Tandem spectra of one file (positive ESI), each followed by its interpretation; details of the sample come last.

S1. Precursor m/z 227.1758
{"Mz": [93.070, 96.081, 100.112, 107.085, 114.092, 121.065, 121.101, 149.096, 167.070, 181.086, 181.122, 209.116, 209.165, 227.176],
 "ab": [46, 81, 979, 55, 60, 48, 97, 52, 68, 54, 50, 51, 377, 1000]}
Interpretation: Ion formula C12H23N2O2+; adduct and structure open. (p = 0.90). tR 30 s.

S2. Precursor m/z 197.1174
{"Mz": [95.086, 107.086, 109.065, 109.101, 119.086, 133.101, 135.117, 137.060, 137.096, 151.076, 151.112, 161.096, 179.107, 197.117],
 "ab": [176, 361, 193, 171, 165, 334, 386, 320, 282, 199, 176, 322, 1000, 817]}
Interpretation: Tentative: Loliolide (C11H16O3, [M+H]+), CC1(C)CC(O)CC2(C)OC(=O)C=C12, or a close isomer. (Benzofurans). tR 31 s.

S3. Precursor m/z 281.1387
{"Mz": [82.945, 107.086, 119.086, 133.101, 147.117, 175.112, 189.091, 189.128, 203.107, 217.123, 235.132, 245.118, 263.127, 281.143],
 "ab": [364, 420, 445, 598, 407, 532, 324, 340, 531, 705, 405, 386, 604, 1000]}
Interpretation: Level 3: related to the [M+H-H2O]+ ion of artemisinin, CC1CCC2C(C)C(=O)OC3OC4(C)CCC1C32OO4, with +O (+15.9949 Da). 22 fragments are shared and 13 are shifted. Ion formula C15H21O5+. The link is tentative. tR 31 s.

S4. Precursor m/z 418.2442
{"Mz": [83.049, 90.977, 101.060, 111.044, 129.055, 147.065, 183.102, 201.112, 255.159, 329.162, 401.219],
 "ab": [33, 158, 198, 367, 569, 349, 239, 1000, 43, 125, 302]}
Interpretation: Formula C20H32O8, ion [M+NH4]+. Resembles (AA-BD)2 cylic (O=C1CCCCC(=O)OCCCCOC(=O)CCCCC(=O)OCCCCO1) but not peak for peak; possibly an isomer. tR 34 s.

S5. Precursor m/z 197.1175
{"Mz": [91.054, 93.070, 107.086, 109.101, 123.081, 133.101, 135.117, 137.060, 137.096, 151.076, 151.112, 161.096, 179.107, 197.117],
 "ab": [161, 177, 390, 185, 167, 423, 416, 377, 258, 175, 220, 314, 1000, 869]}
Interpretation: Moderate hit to Loliolide, C1C(O)CC2(C)OC(=O)C=C2C1(C)C; C11H16O3 as [M+H]+. The formula is firmer than the structure. Compound class: Organoheterocyclic compounds / Benzofurans. tR 40 s.

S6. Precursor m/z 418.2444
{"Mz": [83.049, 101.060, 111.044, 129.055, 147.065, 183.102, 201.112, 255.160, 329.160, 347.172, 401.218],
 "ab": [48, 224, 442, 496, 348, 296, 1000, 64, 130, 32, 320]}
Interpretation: [M+NH4]+ of C20H32O8. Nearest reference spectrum (AA-BD)2 cylic, O=C1CCCCC(=O)OCCCCOC(=O)CCCCC(=O)OCCCCO1; the fit is partial, so an isomer is as likely. tR 40 s.

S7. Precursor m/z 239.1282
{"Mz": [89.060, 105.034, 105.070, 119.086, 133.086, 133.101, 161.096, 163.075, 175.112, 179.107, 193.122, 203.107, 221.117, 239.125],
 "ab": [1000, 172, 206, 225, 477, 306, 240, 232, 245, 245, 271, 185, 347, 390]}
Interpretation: C13H19O4+; most likely C13H18O4 as [M+H]+. No structure assigned. (p = 0.97). tR 41 s.

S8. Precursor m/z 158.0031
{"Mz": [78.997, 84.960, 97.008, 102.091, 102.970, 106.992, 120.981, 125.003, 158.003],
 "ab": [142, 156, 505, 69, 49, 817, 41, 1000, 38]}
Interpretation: Unassigned. tR 43 s.

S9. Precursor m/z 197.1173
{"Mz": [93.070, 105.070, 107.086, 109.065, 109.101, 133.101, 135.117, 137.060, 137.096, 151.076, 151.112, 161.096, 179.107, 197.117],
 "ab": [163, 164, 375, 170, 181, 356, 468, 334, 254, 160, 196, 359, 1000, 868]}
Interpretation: C11H16O3, [M+H]+: Loliolide or an isomer (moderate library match). CC1(C)CC(O)CC2(C)OC(=O)C=C12. (Organoheterocyclic compounds > Benzofurans). tR 46 s.

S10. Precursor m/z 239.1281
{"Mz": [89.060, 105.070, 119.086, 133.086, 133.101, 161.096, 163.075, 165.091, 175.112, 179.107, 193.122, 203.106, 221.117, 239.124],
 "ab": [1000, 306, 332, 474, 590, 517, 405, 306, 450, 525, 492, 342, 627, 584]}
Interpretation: No confident match or formula. tR 48 s.

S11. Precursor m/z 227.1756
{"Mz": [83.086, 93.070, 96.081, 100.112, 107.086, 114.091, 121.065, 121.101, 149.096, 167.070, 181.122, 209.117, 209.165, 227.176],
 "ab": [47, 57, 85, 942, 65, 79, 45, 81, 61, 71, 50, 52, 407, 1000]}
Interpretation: Ion formula C12H23N2O2+; adduct and structure open. (p = 0.94). tR 48 s.

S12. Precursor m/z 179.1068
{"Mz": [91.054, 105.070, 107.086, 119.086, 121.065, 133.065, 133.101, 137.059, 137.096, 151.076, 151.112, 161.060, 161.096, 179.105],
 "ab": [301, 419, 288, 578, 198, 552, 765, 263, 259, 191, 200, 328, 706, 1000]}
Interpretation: Ion formula C11H15O2+; adduct and structure open. (p = 1.00). tR 49 s.

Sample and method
Instrument: Q Exactive
Study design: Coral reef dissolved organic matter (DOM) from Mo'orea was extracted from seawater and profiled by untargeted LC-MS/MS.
Method: Q Exactive LC-MS/MS, PPL extract
Run type: blank
Data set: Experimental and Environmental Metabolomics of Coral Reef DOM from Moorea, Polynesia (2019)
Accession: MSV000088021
